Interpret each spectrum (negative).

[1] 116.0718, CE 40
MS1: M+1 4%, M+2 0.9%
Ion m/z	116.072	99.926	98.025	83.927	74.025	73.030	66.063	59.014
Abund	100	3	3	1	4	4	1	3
assignment	C5H10NO2- (precursor)	-	-	-	C2H4NO2- (C3H6 lost)	C3H5O2- (C2H5N lost)	-	C2H3O2- (C3H7N lost)
-> Composition C5H10NO2-; not identified further. Class: Carboxylic acids and derivatives. Elutes at 330 s.

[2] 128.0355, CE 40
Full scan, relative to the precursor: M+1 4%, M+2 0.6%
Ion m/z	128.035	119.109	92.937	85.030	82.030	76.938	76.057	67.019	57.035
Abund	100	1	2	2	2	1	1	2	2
assignment	C5H6NO3- (precursor)	-	-	C4H5O2- (HNCO lost)	C4H4NO- (CH2O2 lost)	-	-	C4H3O- (CH3NO2 lost)	C3H5O- (C2HNO2 lost)
-> Composition C5H6NO3-; not identified further. Elutes at 331 s.

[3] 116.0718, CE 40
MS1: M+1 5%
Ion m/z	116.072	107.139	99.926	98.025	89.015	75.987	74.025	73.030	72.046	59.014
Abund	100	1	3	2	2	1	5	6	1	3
assignment	C5H10NO2- (precursor)	-	-	-	-	-	C2H4NO2- (C3H6 lost)	C3H5O2- (C2H5N lost)	C3H6NO- (C2H4O lost)	C2H3O2- (C3H7N lost)
-> Composition C5H10NO2-; not identified further. Elutes at 342 s.

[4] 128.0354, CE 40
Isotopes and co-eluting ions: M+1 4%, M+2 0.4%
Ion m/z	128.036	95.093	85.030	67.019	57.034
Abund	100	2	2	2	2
assignment	C5H6NO3- (precursor)	-	C4H5O2- (HNCO lost)	C4H3O- (CH3NO2 lost)	C3H5O- (C2HNO2 lost)
-> Composition C5H6NO3-; not identified further. Elutes at 343 s.

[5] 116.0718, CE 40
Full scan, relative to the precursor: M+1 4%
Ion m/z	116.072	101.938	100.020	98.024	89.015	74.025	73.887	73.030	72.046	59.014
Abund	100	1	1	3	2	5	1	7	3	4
assignment	C5H10NO2- (precursor)	-	-	-	-	C2H4NO2- (C3H6 lost)	-	C3H5O2- (C2H5N lost)	C3H6NO- (C2H4O lost)	C2H3O2- (C3H7N lost)
-> Composition C5H10NO2-; not identified further. Elutes at 353 s.

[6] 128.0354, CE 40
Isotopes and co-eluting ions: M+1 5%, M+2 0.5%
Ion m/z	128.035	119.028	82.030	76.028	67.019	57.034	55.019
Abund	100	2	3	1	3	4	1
assignment	C5H6NO3- (precursor)	-	C4H4NO- (CH2O2 lost)	-	C4H3O- (CH3NO2 lost)	C3H5O- (C2HNO2 lost)	C3H3O- (C2H3NO2 lost)
-> Composition C5H6NO3-; not identified further. Elutes at 355 s.

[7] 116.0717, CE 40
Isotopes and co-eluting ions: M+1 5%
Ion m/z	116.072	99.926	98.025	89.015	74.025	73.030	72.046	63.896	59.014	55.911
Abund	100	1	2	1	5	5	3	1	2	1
assignment	C5H10NO2- (precursor)	-	-	-	C2H4NO2- (C3H6 lost)	C3H5O2- (C2H5N lost)	C3H6NO- (C2H4O lost)	-	C2H3O2- (C3H7N lost)	-
-> Composition C5H10NO2-; not identified further. Elutes at 365 s.

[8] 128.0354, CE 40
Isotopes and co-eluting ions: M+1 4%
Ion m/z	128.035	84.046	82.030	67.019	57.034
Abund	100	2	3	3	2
assignment	C5H6NO3- (precursor)	C4H6NO- (CO2 lost)	C4H4NO- (CH2O2 lost)	C4H3O- (CH3NO2 lost)	C3H5O- (C2HNO2 lost)
-> Composition C5H6NO3-; not identified further. Elutes at 366 s.

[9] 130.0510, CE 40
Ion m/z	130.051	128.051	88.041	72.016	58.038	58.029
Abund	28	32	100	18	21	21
assignment	C5H8NO3- (precursor)	-	C3H6NO2- (C2H2O lost)	-	-	C2H4NO- (C3H4O2 lost)
-> Composition C5H8NO3-; not identified further. Elutes at 375 s.

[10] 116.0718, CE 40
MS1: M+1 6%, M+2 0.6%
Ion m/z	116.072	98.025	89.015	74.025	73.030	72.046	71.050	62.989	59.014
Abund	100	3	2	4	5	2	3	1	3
assignment	C5H10NO2- (precursor)	-	-	C2H4NO2- (C3H6 lost)	C3H5O2- (C2H5N lost)	C3H6NO- (C2H4O lost)	C4H7O- (CH3NO lost)	-	C2H3O2- (C3H7N lost)
-> Composition C5H10NO2-; not identified further. Elutes at 376 s.

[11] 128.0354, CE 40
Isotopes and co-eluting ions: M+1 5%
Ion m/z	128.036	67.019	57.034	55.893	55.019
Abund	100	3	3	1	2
assignment	C5H6NO3- (precursor)	C4H3O- (CH3NO2 lost)	C3H5O- (C2HNO2 lost)	-	C3H3O- (C2H3NO2 lost)
-> Composition C5H6NO3-; not identified further. Elutes at 378 s.

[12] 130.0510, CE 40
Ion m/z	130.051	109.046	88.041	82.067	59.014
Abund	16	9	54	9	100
assignment	C5H8NO3- (precursor)	-	C3H6NO2- (C2H2O lost)	-	C2H3O2- (C3H5NO lost)
-> Composition C5H8NO3-; not identified further. Elutes at 386 s.

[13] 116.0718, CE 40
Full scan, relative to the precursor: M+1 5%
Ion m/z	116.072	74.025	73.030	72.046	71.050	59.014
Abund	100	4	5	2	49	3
assignment	C5H10NO2- (precursor)	C2H4NO2- (C3H6 lost)	C3H5O2- (C2H5N lost)	-	C4H7O- (CH3NO lost)	C2H3O2- (C3H7N lost)
-> Composition C5H10NO2-; not identified further. Elutes at 388 s.

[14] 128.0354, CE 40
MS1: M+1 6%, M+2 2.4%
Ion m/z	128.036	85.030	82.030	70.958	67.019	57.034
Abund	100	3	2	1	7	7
assignment	C5H6NO3- (precursor)	C4H5O2- (HNCO lost)	C4H4NO- (CH2O2 lost)	-	C4H3O- (CH3NO2 lost)	C3H5O- (C2HNO2 lost)
-> Composition C5H6NO3-; not identified further. Elutes at 389 s.

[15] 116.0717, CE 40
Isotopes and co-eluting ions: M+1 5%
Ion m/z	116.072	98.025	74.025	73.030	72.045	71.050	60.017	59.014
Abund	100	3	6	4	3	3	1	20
assignment	C5H10NO2- (precursor)	-	C2H4NO2- (C3H6 lost)	C3H5O2- (C2H5N lost)	C3H6NO- (C2H4O lost)	C4H7O- (CH3NO lost)	-	C2H3O2- (C3H7N lost)
-> Composition C5H10NO2-; not identified further. Class: Carboxylic acids and derivatives. Elutes at 399 s.

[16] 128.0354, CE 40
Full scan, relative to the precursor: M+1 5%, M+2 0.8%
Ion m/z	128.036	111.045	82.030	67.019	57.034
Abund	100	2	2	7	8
assignment	C5H6NO3- (precursor)	-	C4H4NO- (CH2O2 lost)	C4H3O- (CH3NO2 lost)	C3H5O- (C2HNO2 lost)
-> Composition C5H6NO3-; not identified further. Elutes at 401 s.

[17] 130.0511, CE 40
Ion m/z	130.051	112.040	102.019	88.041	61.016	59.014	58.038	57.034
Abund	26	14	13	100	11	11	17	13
assignment	C5H8NO3- (precursor)	C5H6NO2- (H2O lost)	C3H4NO3- (C2H4 lost)	C3H6NO2- (C2H2O lost)	-	C2H3O2- (C3H5NO lost)	-	C3H5O- (C2H3NO2 lost)
-> Composition C5H8NO3-; not identified further. Elutes at 409 s.

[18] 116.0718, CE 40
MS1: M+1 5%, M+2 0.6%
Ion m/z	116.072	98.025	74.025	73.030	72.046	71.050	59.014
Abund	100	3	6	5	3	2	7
assignment	C5H10NO2- (precursor)	-	C2H4NO2- (C3H6 lost)	C3H5O2- (C2H5N lost)	C3H6NO- (C2H4O lost)	C4H7O- (CH3NO lost)	C2H3O2- (C3H7N lost)
-> Composition C5H10NO2-; not identified further. Elutes at 411 s.

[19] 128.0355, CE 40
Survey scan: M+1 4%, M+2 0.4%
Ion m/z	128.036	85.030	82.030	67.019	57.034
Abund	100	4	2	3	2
assignment	C5H6NO3- (precursor)	C4H5O2- (HNCO lost)	C4H4NO- (CH2O2 lost)	C4H3O- (CH3NO2 lost)	C3H5O- (C2HNO2 lost)
-> Composition C5H6NO3-; not identified further. Elutes at 412 s.

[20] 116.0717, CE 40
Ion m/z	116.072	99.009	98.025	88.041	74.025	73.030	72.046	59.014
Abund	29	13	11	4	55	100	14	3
assignment	C5H10NO2- (precursor)	-	-	C3H6NO2- (C2H4 lost)	C2H4NO2- (C3H6 lost)	C3H5O2- (C2H5N lost)	C3H6NO- (C2H4O lost)	-
-> Composition C5H10NO2-; not identified further. Elutes at 421 s.

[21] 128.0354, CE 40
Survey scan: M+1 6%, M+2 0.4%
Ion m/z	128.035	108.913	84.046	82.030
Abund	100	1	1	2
assignment	C5H6NO3- (precursor)	-	C4H6NO- (CO2 lost)	C4H4NO- (CH2O2 lost)
-> Composition C5H6NO3-; not identified further. Elutes at 423 s.

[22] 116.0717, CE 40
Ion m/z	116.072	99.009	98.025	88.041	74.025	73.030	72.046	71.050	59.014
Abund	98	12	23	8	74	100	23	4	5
assignment	C5H10NO2- (precursor)	-	-	C3H6NO2- (C2H4 lost)	C2H4NO2- (C3H6 lost)	C3H5O2- (C2H5N lost)	C3H6NO- (C2H4O lost)	-	C2H3O2- (C3H7N lost)
-> Composition C5H10NO2-; not identified further. Elutes at 432 s.

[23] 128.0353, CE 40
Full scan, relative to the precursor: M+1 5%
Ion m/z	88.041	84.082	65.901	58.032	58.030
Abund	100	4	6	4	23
assignment	-	-	-	-	C2H4NO- (C3H2O2 lost)
-> Composition C5H6NO3-; not identified further. Elutes at 442 s.

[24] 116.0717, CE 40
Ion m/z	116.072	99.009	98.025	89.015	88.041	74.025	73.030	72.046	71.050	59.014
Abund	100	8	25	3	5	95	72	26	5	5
assignment	C5H10NO2- (precursor)	-	-	-	C3H6NO2- (C2H4 lost)	C2H4NO2- (C3H6 lost)	C3H5O2- (C2H5N lost)	C3H6NO- (C2H4O lost)	C4H7O- (CH3NO lost)	C2H3O2- (C3H7N lost)
-> Composition C5H10NO2-; not identified further. Class: Carboxylic acids and derivatives. Elutes at 443 s.

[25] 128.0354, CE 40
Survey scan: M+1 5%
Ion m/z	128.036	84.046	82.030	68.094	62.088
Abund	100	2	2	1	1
assignment	C5H6NO3- (precursor)	C4H6NO- (CO2 lost)	C4H4NO- (CH2O2 lost)	-	-
-> Composition C5H6NO3-; not identified further. Elutes at 446 s.

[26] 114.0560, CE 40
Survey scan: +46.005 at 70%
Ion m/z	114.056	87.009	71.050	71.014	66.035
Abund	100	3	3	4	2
assignment	C5H8NO2- (precursor)	-	C4H7O- (HNCO lost)	C3H3O2- (C2H5N lost)	C4H4N- (CH4O2 lost)
-> Likely formula C5H9NO2 ([M-H]-, ion C5H8NO2-). Elutes at 450 s.
Candidates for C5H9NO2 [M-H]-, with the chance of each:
  0.44 Proline, O=C(O)C1CCCN1
  0.11 4-methylazetidine-2-carboxylic acid, CC1CC(C(=O)O)N1
  0.08 3-aminocyclobutane-1-carboxylic acid, NC1CC(C(=O)O)C1
  0.05 1-methylazetidine-2-carboxylic acid, CN1CCC1C(=O)O
  0.03 2-(ethenylamino)propanoic acid, C=CNC(C)C(=O)O
  0.29 other

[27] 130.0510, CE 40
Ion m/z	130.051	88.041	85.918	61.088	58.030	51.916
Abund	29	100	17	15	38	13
assignment	C5H8NO3- (precursor)	C3H6NO2- (C2H2O lost)	-	-	C2H4NO- (C3H4O2 lost)	-
-> Composition C5H8NO3-; not identified further. Elutes at 453 s.

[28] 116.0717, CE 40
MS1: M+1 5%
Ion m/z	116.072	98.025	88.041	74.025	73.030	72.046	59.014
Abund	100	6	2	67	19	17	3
assignment	C5H10NO2- (precursor)	-	-	C2H4NO2- (C3H6 lost)	C3H5O2- (C2H5N lost)	C3H6NO- (C2H4O lost)	C2H3O2- (C3H7N lost)
-> Composition C5H10NO2-; not identified further. Elutes at 454 s.

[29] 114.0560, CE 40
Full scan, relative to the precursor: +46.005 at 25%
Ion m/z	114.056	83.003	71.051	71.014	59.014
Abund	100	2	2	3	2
assignment	C5H8NO2- (precursor)	-	C4H7O- (HNCO lost)	C3H3O2- (C2H5N lost)	C2H3O2- (C3H5N lost)
-> Composition C5H8NO2-; not identified further. Elutes at 461 s.

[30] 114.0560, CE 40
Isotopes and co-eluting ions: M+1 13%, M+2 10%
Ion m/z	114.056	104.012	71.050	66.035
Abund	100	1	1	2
assignment	C5H8NO2- (precursor)	-	C4H7O- (HNCO lost)	C4H4N- (CH4O2 lost)
-> Composition C5H8NO2-; not identified further. Elutes at 473 s.

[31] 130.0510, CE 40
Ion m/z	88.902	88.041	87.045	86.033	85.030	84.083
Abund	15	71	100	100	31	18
assignment	-	C3H6NO2- (C2H2O lost)	C4H7O2- (HNCO lost)	-	C4H5O2- (CH3NO lost)	-
-> Composition C5H8NO3-; not identified further. Elutes at 487 s.

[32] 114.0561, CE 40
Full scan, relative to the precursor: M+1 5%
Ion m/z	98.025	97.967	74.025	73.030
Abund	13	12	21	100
assignment	C4H4NO2- (CH4 lost)	-	C2H4NO2- (C3H4 lost)	C3H5O2- (C2H3N lost)
-> Composition C5H8NO2-; not identified further. Elutes at 489 s.

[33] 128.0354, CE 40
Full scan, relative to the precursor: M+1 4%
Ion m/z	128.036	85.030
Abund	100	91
assignment	C5H6NO3- (precursor)	C4H5O2- (HNCO lost)
-> Composition C5H6NO3-; not identified further. Elutes at 491 s.

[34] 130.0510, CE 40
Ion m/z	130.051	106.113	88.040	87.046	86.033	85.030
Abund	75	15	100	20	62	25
assignment	C5H8NO3- (precursor)	-	C3H6NO2- (C2H2O lost)	C4H7O2- (HNCO lost)	-	C4H5O2- (CH3NO lost)
-> Composition C5H8NO3-; not identified further. Elutes at 499 s.

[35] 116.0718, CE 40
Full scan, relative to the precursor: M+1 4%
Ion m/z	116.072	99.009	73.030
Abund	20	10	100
assignment	C5H10NO2- (precursor)	-	C3H5O2- (C2H5N lost)
-> Composition C5H10NO2-; not identified further. Class: Carboxylic acids and derivatives. Elutes at 500 s.

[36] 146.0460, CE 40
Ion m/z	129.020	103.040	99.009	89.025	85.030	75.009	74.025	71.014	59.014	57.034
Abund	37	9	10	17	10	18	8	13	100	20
assignment	C5H5O4- (NH3 lost)	C4H7O3- (HNCO lost)	C4H3O3- (CH5NO lost)	C3H5O3- (C2H3NO lost)	C4H5O2- (CH3NO2 lost)	C2H3O3- (C3H5NO lost)	C2H4NO2- (C3H4O2 lost)	C3H3O2- (C2H5NO2 lost)	C2H3O2- (C3H5NO2 lost)	C3H5O- (C2H3NO3 lost)
-> Composition C5H8NO4-; not identified further. Elutes at 500 s.

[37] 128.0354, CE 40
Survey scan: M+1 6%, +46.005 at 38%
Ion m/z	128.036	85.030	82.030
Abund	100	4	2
assignment	C5H6NO3- (precursor)	C4H5O2- (HNCO lost)	C4H4NO- (CH2O2 lost)
-> Composition C5H6NO3-; not identified further. Elutes at 503 s.

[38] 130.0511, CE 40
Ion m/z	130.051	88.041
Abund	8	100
assignment	C5H8NO3- (precursor)	C3H6NO2- (C2H2O lost)
-> Composition C5H8NO3-; not identified further. Class: Carboxylic acids and derivatives. Elutes at 510 s.

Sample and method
Sample origin: Mus musculus
Instrument: Thermo Q Exactive Orbitrap
This injection: material: tumor interstitial fluid (pancreatic ductal adenocarcinoma); treatment: arginase inhibitor CB-1158; dose: 100 mg/kg; time: 2 hours after treatment; chromatography: HILIC; XBridge Amide (100 x 4.6mm,3.5um)
Dataset: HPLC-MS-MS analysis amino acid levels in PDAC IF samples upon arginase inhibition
